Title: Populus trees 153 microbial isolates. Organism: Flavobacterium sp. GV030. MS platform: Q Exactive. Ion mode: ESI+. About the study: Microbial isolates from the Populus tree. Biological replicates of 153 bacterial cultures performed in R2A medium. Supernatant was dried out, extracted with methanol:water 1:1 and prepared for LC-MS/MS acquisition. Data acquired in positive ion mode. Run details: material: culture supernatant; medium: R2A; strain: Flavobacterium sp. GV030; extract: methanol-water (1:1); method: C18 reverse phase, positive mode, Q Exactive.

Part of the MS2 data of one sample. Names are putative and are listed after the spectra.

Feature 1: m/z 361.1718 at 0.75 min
++++ [> 70 %]: m/z 230.0775 [C8H12N3O5+ (loss of C6H13NO2)]
+++ [30–70 %]: m/z 157.0611 [C6H9N2O3+] 185.0559 [C7H9N2O4+ (loss of C7H16N2O3)] 280.1295 [C13H18N3O4+ (loss of CH7NO3)] 298.1401 [C13H20N3O5+ (loss of CH5NO2)] 361.1722 [C14H25N4O7+ (precursor)]
++ [10–30 %]: m/z 115.0503 [C4H7N2O2+] 132.1020 [C6H14NO2+] 173.0558 [C6H9N2O4+ (loss of C8H16N2O3)] 183.1130 [C9H15N2O2+ (loss of C5H10N2O5)] 184.0719 [C7H10N3O3+ (loss of C7H15NO4)] 185.0921 [C8H13N2O3+ (loss of C6H12N2O4)] 189.1234 [C8H17N2O3+ (loss of C6H8N2O4)] 203.1028 [C8H15N2O4+ (loss of C6H10N2O3)] 212.0668 [C8H10N3O4+ (loss of C6H15NO3)] 213.1236 [C10H17N2O3+ (loss of C4H8N2O4)] 229.1185 [C10H17N2O4+ (loss of C4H8N2O3)] 231.0615 [C8H11N2O6+ (loss of C6H14N2O)] 231.0978 [C9H15N2O5+ (loss of C5H10N2O2)] 273.1561 [C11H21N4O4+ (loss of C3H4O3)] 297.0762 326.1347 [C14H20N3O6+ (loss of H2O + NH3)]
Feature 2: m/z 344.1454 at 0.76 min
++++ [> 70 %]: m/z 197.0922 [C9H13N2O3+ (loss of C5H9NO4)]
+++ [30–70 %]: m/z 102.0551 [C4H8NO2+] 148.0605 [C5H10NO4+ (loss of C9H12N2O3)]
++ [10–30 %]: m/z 127.0867 [C6H11N2O+]
+ [≤ 10 %]: m/z 116.0707 [C5H10NO2+] 130.0500 [C5H8NO3+] 155.0816 [C7H11N2O2+ (loss of C7H11NO5)] 169.1337 [C9H17N2O+ (loss of C5H5NO6)] 183.1130 [C9H15N2O2+ (loss of C5H7NO5)] 197.1283 [C10H17N2O2+ (loss of C4H5NO5)] 198.0957 211.1079 231.0978 [C9H15N2O5+ (loss of C5H7NO2)] 247.1293 [C10H19N2O5+ (loss of C4H3NO2)] 344.1457 [C14H22N3O7+ (precursor)]
Feature 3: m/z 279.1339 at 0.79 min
++++ [> 70 %]: m/z 132.0656 [C5H10NO3+ (loss of C9H9NO)]
+++ [30–70 %]: m/z 120.0809 [C8H10N+ (loss of C6H9NO4)] 279.1342 [C14H19N2O4+ (precursor)]
++ [10–30 %]: m/z 116.0707 [C5H10NO2+ (loss of C9H9NO2)] 136.0758 [C8H10NO+ (loss of C6H9NO3)]
+ [≤ 10 %]: m/z 104.0529 121.0842 133.0690 149.0235 [C8H5O3+ (loss of C6H14N2O)] 175.0869 [C10H11N2O+ (loss of C4H8O3)] 182.0814 [C9H12NO3+ (loss of C5H7NO)] 201.0661 215.9118 219.0768 [C11H11N2O3+ (loss of C3H8O)] 233.1287 [C13H17N2O2+ (loss of CH2O2)] 237.1212 261.0877 261.1239 [C14H17N2O3+ (loss of H2O)]
Feature 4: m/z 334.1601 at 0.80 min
++++ [> 70 %]: m/z 175.0715 [C6H11N2O4+ (loss of C7H13NO3)] 203.0663 [C7H11N2O5+ (loss of C6H13NO2)] 243.1343 [C11H19N2O4+ (loss of C2H5NO3)]
+++ [30–70 %]: m/z 129.0659 [C5H9N2O2+] 132.1020 [C6H14NO2+] 157.0610 [C6H9N2O3+ (loss of C7H15NO4)]
++ [10–30 %]: m/z 128.1071 [C7H14NO+] 130.0500 [C5H8NO3+] 156.0770 [C6H10N3O2+ (loss of C7H14O5)] 173.1286 [C8H17N2O2+ (loss of C5H7NO5)] 184.0718 [C7H10N3O3+ (loss of C6H14O4)] 187.1443 [C9H19N2O2+ (loss of C4H5NO5)] 197.1286 [C10H17N2O2+ (loss of C3H7NO5)] 201.1026 [C12H13N2O+ (loss of CH11NO6)] 201.1233 [C9H17N2O3+ (loss of C4H7NO4)] 219.1342 [C9H19N2O4+ (loss of C4H5NO3)] 221.0923 [C11H13N2O3+ (loss of C2H11NO4)] 270.1451 [C12H20N3O4+ (loss of CH2O2 + H2O)] 316.1505 [C13H22N3O6+ (loss of H2O)]
+ [≤ 10 %]: m/z 171.0765 [C7H11N2O3+ (loss of C6H13NO4)] 185.0555 [C7H9N2O4+ (loss of C6H15NO3)] 271.0453
Feature 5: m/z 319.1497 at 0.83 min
++++ [> 70 %]: m/z 145.1336 [C7H17N2O+ (loss of C6H6O6)]
+++ [30–70 %]: m/z 255.1341 [C12H19N2O4+ (loss of CH2O2 + H2O)] 265.1185 [C13H17N2O4+ (loss of 3 H2O)]
++ [10–30 %]: m/z 128.1071 [C7H14NO+ (loss of C6H9NO6)] 201.1234 [C9H17N2O3+ (loss of C4H6O4)] 206.9951 301.1396 [C13H21N2O6+ (loss of H2O)]
+ [≤ 10 %]: m/z 146.1368 173.1286 [C8H17N2O2+ (loss of C5H6O5)] 196.0969 213.1234 [C10H17N2O3+ (loss of C3H6O4)] 223.1079 [C11H15N2O3+ (loss of C2H8O4)] 229.1548 [C11H21N2O3+ (loss of C2H2O4)] 256.1376 259.1292 [C11H19N2O5+ (loss of C2H4O2)] 266.1224 273.1447 [C12H21N2O5+ (loss of CH2O2)] 283.1289 [C13H19N2O5+ (loss of 2 H2O)] 319.1498 [C13H23N2O7+ (precursor)]
Feature 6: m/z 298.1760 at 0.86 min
++++ [> 70 %]: m/z 167.1544 [C10H19N2+ (loss of C4H5NO4)] 195.1493 [C11H19N2O+ (loss of C3H5NO3)] 223.1443 [C12H19N2O2+ (loss of C2H5NO2)]
+++ [30–70 %]: m/z 201.1235 [C9H17N2O3+ (loss of C5H7NO)] 298.1764 [C14H24N3O4+ (precursor)]
+ [≤ 10 %]: m/z 116.0706 123.0805 136.0756 145.1336 [C7H17N2O+ (loss of C7H7NO3)] 167.0814 168.1577 183.1128 [C9H15N2O2+ (loss of C5H9NO2)] 190.0207 196.1528 199.1079 [C9H15N2O3+ (loss of C5H9NO)] 211.1441 [C11H19N2O2+ (loss of C3H5NO2)] 224.1393 [C11H18N3O2+ (loss of C3H6O2)] 224.1485 252.1339 280.1292 281.1131
Feature 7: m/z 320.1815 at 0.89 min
++++ [> 70 %]: m/z 173.1286 [C8H17N2O2+ (loss of C5H9NO4)]
++ [10–30 %]: m/z 201.1234 [C9H17N2O3+ (loss of C4H9NO3)] 302.1713 [C13H24N3O5+ (loss of H2O)]
+ [≤ 10 %]: m/z 120.0656 [C4H10NO3+] 128.1070 145.1337 [C7H17N2O+ (loss of C6H9NO5)] 174.1319 215.1393 [C10H19N2O3+ (loss of C3H7NO3)] 255.1341
Feature 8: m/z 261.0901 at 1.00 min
++++ [> 70 %]: m/z 167.0816 [C8H11N2O2+ (loss of C2H6O2S)]
+++ [30–70 %]: m/z 195.0765 [C9H11N2O3+ (loss of CH6OS)]
++ [10–30 %]: m/z 132.1019 [C6H14NO2+ (loss of C4H3NO2S)] 213.0871 [C9H13N2O4+ (loss of CH4S)] 215.0850 [C9H15N2O2S+ (loss of CH2O2)]
+ [≤ 10 %]: m/z 102.0550 [C4H8NO2+ (loss of C6H9NO2S)] 104.0529 168.0850 196.0799 197.1285 215.1392 216.0658 243.0797 [C10H15N2O3S+ (loss of H2O)] 244.0606 261.0876 [C10H17N2O4S+ (precursor)]
Feature 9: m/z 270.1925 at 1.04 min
++++ [> 70 %]: m/z 270.1926 [C12H24N5O2+ (precursor)]
+++ [30–70 %]: m/z 183.1129 [C9H15N2O2+ (loss of C3H9N3)] 211.1442 [C11H19N2O2+ (loss of CH5N3)]
++ [10–30 %]: m/z 118.0863 [C5H12NO2+ (loss of C7H12N4)] 229.1184 253.1660 [C12H21N4O2+ (loss of NH3)]
+ [≤ 10 %]: m/z 183.1492 [C10H19N2O+ (loss of C2H5N3O)] 184.1162 210.1601 [C11H20N3O+ (loss of CH4N2O)] 211.1079 212.1478 230.1222
Feature 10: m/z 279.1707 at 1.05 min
++++ [> 70 %]: m/z 279.1705 [C15H23N2O3+ (precursor)]
+++ [30–70 %]: m/z 261.1602 [C15H21N2O2+ (loss of H2O)]
++ [10–30 %]: m/z 219.1494 [C13H19N2O+ (loss of C2H4O2)]
+ [≤ 10 %]: m/z 114.0550 [C5H8NO2+ (loss of C10H15NO)] 120.0808 [C8H10N+ (loss of C7H13NO3)] 126.0915 [C7H12NO+ (loss of C8H11NO2)] 128.1070 [C7H14NO+ (loss of C8H9NO2)] 132.0655 [C5H10NO3+ (loss of C10H13N)] 136.0759 [C8H10NO+ (loss of C7H13NO2)] 145.1336 [C7H17N2O+ (loss of C8H6O2)] 148.0756 [C9H10NO+ (loss of C6H13NO2)] 149.0235 [C8H5O3+ (loss of C7H18N2)] 172.9523 202.1227 [C13H16NO+ (loss of C2H7NO2)] 215.1393 [C10H19N2O3+ (loss of C5H4)] 215.9117 216.0544 220.1334 [C13H18NO2+ (loss of C2H5NO)] 233.9224 234.1339 239.0889 262.1645
Feature 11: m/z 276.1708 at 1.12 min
++++ [> 70 %]: m/z 259.1443 [C15H19N2O2+ (loss of NH3)]
+++ [30–70 %]: m/z 276.1708 [C15H22N3O2+ (precursor)]
++ [10–30 %]: m/z 231.1494 [C14H19N2O+ (loss of CH3NO)]
+ [≤ 10 %]: m/z 120.0808 [C8H10N+ (loss of C7H12N2O2)] 129.1023 [C6H13N2O+ (loss of C9H9NO)] 175.0867 [C10H11N2O+ (loss of C5H11NO)] 193.9301 203.0815 [C11H11N2O2+ (loss of C4H11N)] 211.9408 260.1479
Feature 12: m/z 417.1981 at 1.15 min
++++ [> 70 %]: m/z 132.0656 [C5H10NO3+]
+++ [30–70 %]: m/z 258.1451 [C11H20N3O4+ (loss of C6H9NO4)]
++ [10–30 %]: m/z 173.0559 [C6H9N2O4+] 241.1185 [C11H17N2O4+ (loss of C6H12N2O4)] 286.1399 [C12H20N3O5+ (loss of C5H9NO3)]
+ [≤ 10 %]: m/z 129.1023 [C6H13N2O+] 141.1023 [C7H13N2O+] 145.0610 187.1079 198.1239 220.0093 [C6H6NO8+ (loss of C11H23N3)] 240.1347 [C11H18N3O3+ (loss of C6H11NO5)] 245.1498 [C11H21N2O4+ (loss of C6H8N2O4)] 372.2439 373.2440
Feature 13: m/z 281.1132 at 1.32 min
++++ [> 70 %]: m/z 120.0809 [C8H10N+ (loss of C5H7NO5)] 166.0864 [C9H12NO2+ (loss of C4H5NO3)] 235.1079 [C12H15N2O3+ (loss of CH2O2)]
++ [10–30 %]: m/z 182.0814 193.9302 200.0707 [C12H10NO2+ (loss of CH7NO3)] 281.1134 [C13H17N2O5+ (precursor)]
+ [≤ 10 %]: m/z 121.0842 136.0758 165.0548 167.0898 175.0868 [C10H11N2O+ (loss of C3H6O4)] 189.1024 211.9406 217.0970 [C12H13N2O2+ (loss of CH2O2 + H2O)] 218.0814 236.1115 246.0764 [C13H12NO4+ (loss of H2O + NH3)]
Feature 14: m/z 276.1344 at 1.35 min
++++ [> 70 %]: m/z 231.1131 [C13H15N2O2+ (loss of CH3NO)] 259.1080 [C14H15N2O3+ (loss of NH3)]
+++ [30–70 %]: m/z 120.0809 [C8H10N+ (loss of C6H8N2O3)]
++ [10–30 %]: m/z 193.9301 211.9409
+ [≤ 10 %]: m/z 113.9638 186.0915 [C12H12NO+ (loss of C2H6N2O2)] 211.9309 232.1165 260.1116
Feature 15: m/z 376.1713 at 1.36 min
++++ [> 70 %]: m/z 132.1020 [C6H14NO2+] 217.0822 [C8H13N2O5+ (loss of C7H13NO3)]
+++ [30–70 %]: m/z 201.1025 [C12H13N2O+ (loss of C3H13NO7)] 201.1233 [C9H17N2O3+ (loss of C6H9NO5)] 233.1330 244.0753 245.0772 [C9H13N2O6+ (loss of C6H13NO2)] 247.1292 [C10H19N2O5+ (loss of C5H7NO3)] 259.1121 294.1450 [C14H20N3O4+ (loss of CH6O4)] 312.1556 [C14H22N3O5+ (loss of CH2O2 + H2O)]
++ [10–30 %]: m/z 102.0550 [C4H8NO2+] 130.0500 [C5H8NO3+] 181.0608 [C8H9N2O3+ (loss of C7H17NO5)] 182.0449 [C8H8NO4+ (loss of C7H18N2O4)] 199.0579 199.0715 [C8H11N2O4+ (loss of C7H15NO4)] 209.0560 227.0664 [C9H11N2O5+ (loss of C6H15NO3)] 245.0965 269.0965 285.0916
Feature 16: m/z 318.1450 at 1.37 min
++++ [> 70 %]: m/z 158.0967 [C11H12N+ (loss of C5H8N2O4)]
++ [10–30 %]: m/z 185.1075 [C12H13N2+ (loss of C4H7NO4)] 301.1186 [C16H17N2O4+ (loss of NH3)]
+ [≤ 10 %]: m/z 140.0707 [C7H10NO2+ (loss of C9H10N2O2)] 143.0453 [C5H7N2O3+ (loss of C11H13NO)] 144.0809 [C10H10N+ (loss of C6H10N2O4)] 159.0920 159.1000 161.0559 168.0810 [C12H10N+ (loss of C4H10N2O4)] 170.0602 [C11H8NO+ (loss of C5H12N2O3)] 170.0966 [C12H12N+ (loss of C4H8N2O4)] 184.0759 [C12H10NO+ (loss of C4H10N2O3)] 187.1230 196.0759 [C13H10NO+ (loss of C3H10N2O3)] 210.0214 230.9955 275.1029 [C14H15N2O4+ (loss of C2H5N)] 318.1451 [C16H20N3O4+ (precursor)]
Feature 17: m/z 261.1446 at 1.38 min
++++ [> 70 %]: m/z 197.1286 [C10H17N2O2+ (loss of CH2O2 + H2O)]
+++ [30–70 %]: m/z 132.1020 [C6H14NO2+ (loss of C5H7NO3)] 243.1342 [C11H19N2O4+ (loss of H2O)]
++ [10–30 %]: m/z 245.0923
+ [≤ 10 %]: m/z 129.0659 [C5H9N2O2+ (loss of C6H12O3)] 198.1320 203.0816 225.1236
Feature 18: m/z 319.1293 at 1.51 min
++++ [> 70 %]: m/z 319.1291 [C16H19N2O5+ (precursor)]
+++ [30–70 %]: m/z 211.0868 [C13H11N2O+ (loss of C3H8O4)] 301.1186 [C16H17N2O4+ (loss of H2O)]
++ [10–30 %]: m/z 158.0967 [C11H12N+ (loss of C5H7NO5)]
+ [≤ 10 %]: m/z 110.0713 130.0652 [C9H8N+ (loss of C7H11NO5)] 159.0999 160.0972 [C7H14NO3+ (loss of C9H5NO2)] 173.1285 185.1075 [C12H13N2+ (loss of C4H6O5)] 209.0711 [C13H9N2O+ (loss of C3H10O4)] 212.0906 221.0924 [C11H13N2O3+ (loss of C5H6O2)] 235.0867 [C15H11N2O+ (loss of CH8O4)] 241.0972 [C14H13N2O2+ (loss of C2H6O3)] 247.0867 [C16H11N2O+ (loss of H8O4)] 247.1441 [C14H19N2O2+ (loss of C2O3)] 255.1341 265.0974 [C16H13N2O2+ (loss of 3 H2O)] 283.1080 [C16H15N2O3+ (loss of 2 H2O)] 302.1223 303.1339
Feature 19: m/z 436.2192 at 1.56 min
++++ [> 70 %]: m/z 164.0821 [C8H10N3O+]
+++ [30–70 %]: m/z 249.1713 [C13H21N4O+ (loss of C7H9NO5)] 277.1663 [C14H21N4O2+ (loss of C6H9NO4)] 321.1561 [C15H21N4O4+ (loss of C5H9NO2)]
++ [10–30 %]: m/z 116.0707 [C5H10NO2+] 153.0661 [C7H9N2O2+] 293.1613 [C14H21N4O3+ (loss of C6H9NO3)]
+ [≤ 10 %]: m/z 109.0761 [C6H9N2+] 129.1024 [C6H13N2O+] 136.0869 [C7H10N3+] 147.0554 165.0853 180.0772 [C8H10N3O2+] 208.0721 [C9H10N3O3+] 229.1552 [C11H21N2O3+] 232.1447 [C13H18N3O+] 247.1559 [C13H19N4O+ (loss of C7H11NO5)] 260.1396 [C14H18N3O2+ (loss of C6H12N2O4)] 275.1501 278.1692 322.1587 390.2138 [C19H28N5O4+ (loss of CH2O2)]
Feature 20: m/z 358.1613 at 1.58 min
++++ [> 70 %]: m/z 211.1079 [C10H15N2O3+ (loss of C5H9NO4)]
+++ [30–70 %]: m/z 148.0606 [C5H10NO4+]
++ [10–30 %]: m/z 102.0551 [C4H8NO2+] 141.1023 [C7H13N2O+] 169.0974 [C8H13N2O2+ (loss of C7H11NO5)] 183.1494 [C10H19N2O+ (loss of C5H5NO6)]
+ [≤ 10 %]: m/z 116.0707 129.1023 [C6H13N2O+] 130.0500 [C5H8NO3+] 130.0864 [C6H12NO2+] 147.1129 [C6H15N2O2+] 211.1443 [C11H19N2O2+ (loss of C4H5NO5)] 212.1116 242.1866 245.1134 261.1447 [C11H21N2O5+ (loss of C4H3NO2)]

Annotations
1 (361.1718): Ion C14H25N4O7+, likely [M+H]+ of C14H24N4O7; structure open.
2 (344.1454): Ion C14H22N3O7+, likely [M+H]+ of C14H21N3O7; structure open.
3 (279.1339): Ion C14H19N2O4+, likely [M+H]+ of C14H18N2O4; structure open. Class: Carboxylic acids and derivatives.
Possible structures for C14H18N2O4 [M+H]+ (probability): tyrosyl-proline, NC(Cc1ccc(O)cc1)C(=O)N1CCCC1C(=O)O (13%) | NC(Cc1ccccc1)C(=O)N1CC(O)CC1C(=O)O (11%) | something else (76%)
4 (334.1601): Ion C13H24N3O7+, likely [M+H]+ of C13H23N3O7; structure open.
5 (319.1497): Ion C13H23N2O7+, likely [M+H]+ of C13H22N2O7; structure open.
6 (298.1760): Best ion formula, uncertain: C14H24N3O4+.
7 (320.1815): Ion C13H26N3O6+, likely [M+H]+ of C13H25N3O6; structure open.
Possible structures for C13H25N3O6 [M+H]+ (probability): Ser-Leu-Thr, CC(C)CC(NC(=O)C(N)CO)C(=O)NC(C(=O)O)C(C)O (6%) | Ser-Ile-Thr, CCC(C)C(NC(=O)C(N)CO)C(=O)NC(C(=O)O)C(C)O (4%) | something else (90%)
8 (261.0901): Ion C10H17N2O4S+, likely [M+H]+ of C10H16N2O4S; structure open.
9 (270.1925): Ion C12H24N5O2+, likely [M+H]+ of C12H23N5O2; structure open.
Possible structures for C12H23N5O2 [M+H]+ (probability): cyclo(L-Leu-Arg), CC(C)CC1NC(=O)C(CCCNC(=N)N)NC1=O (50%) | CCC(C)C1NC(=O)C(CCCNC(=N)N)NC1=O (in silico) (6%) | something else (44%)
10 (279.1707): Ion C15H23N2O3+, likely [M+H]+ of C15H22N2O3; structure open.
11 (276.1708): Ion C15H22N3O2+, likely [M+H]+ of C15H21N3O2; structure open. Class: Carboxylic acids and derivatives.
Possible structures for C15H21N3O2 [M+H]+ (probability): 3-(4-aminobutyl)-6-benzylpiperazine-2,5-dione, NCCCCC1NC(=O)C(Cc2ccccc2)NC1=O (39%) | something else (61%)
12 (417.1981): Ion C17H29N4O8+, likely [M+H]+ of C17H28N4O8; structure open.
Possible structures for C17H28N4O8 [M+H]+ (probability): CCC(C)C(NC(=O)C(CC(=O)O)NC(=O)CN)C(=O)N1CC(O)CC1C(=O)O (in silico) (15%) | something else (85%)
13 (281.1132): Level 3: C13H16N2O5 | [M+H]+ | Asp-Phe or isomer | NC(CC(=O)O)C(O)=NC(Cc1ccccc1)C(=O)O
14 (276.1344): Composition C14H18N3O3+; not identified further. Class: Carboxylic acids and derivatives.
Possible structures for C14H17N3O3 [M+H]+ (probability): Cyclo(S-Phe-S-Gln), NC(=O)CCC1NC(=O)C(Cc2ccccc2)NC1=O (30%) | something else (70%)
15 (376.1713): Ion C15H26N3O8+, likely [M+H]+ of C15H25N3O8; structure open.
16 (318.1450): Ion C16H20N3O4+, likely [M+H]+ of C16H19N3O4; structure open. Class: Harmala alkaloids.
Possible structures for C16H19N3O4 [M+H]+ (probability): CC1NC(C(=O)NC(CO)C(=O)O)Cc2c1[nH]c1ccccc21 (in silico) (14%) | something else (86%)
17 (261.1446): Ion C11H21N2O5+, likely [M+H]+ of C11H20N2O5; structure open. Class: Carboxylic acids and derivatives.
Possible structures for C11H20N2O5 [M+H]+ (probability): Glu-Leu, CC(C)CC(NC(=O)C(N)CCC(=O)O)C(=O)O (34%) | glutamylisoleucine, CCC(C)C(NC(=O)C(N)CCC(=O)O)C(=O)O (5%) | something else (61%)
18 (319.1293): Best ion formula, uncertain: C16H19N2O5+.
19 (436.2192): Ion C20H30N5O6+, likely [M+H]+ of C20H29N5O6; structure open. Class: Carboxylic acids and derivatives.
20 (358.1613): Best ion formula, uncertain: C15H24N3O7+.
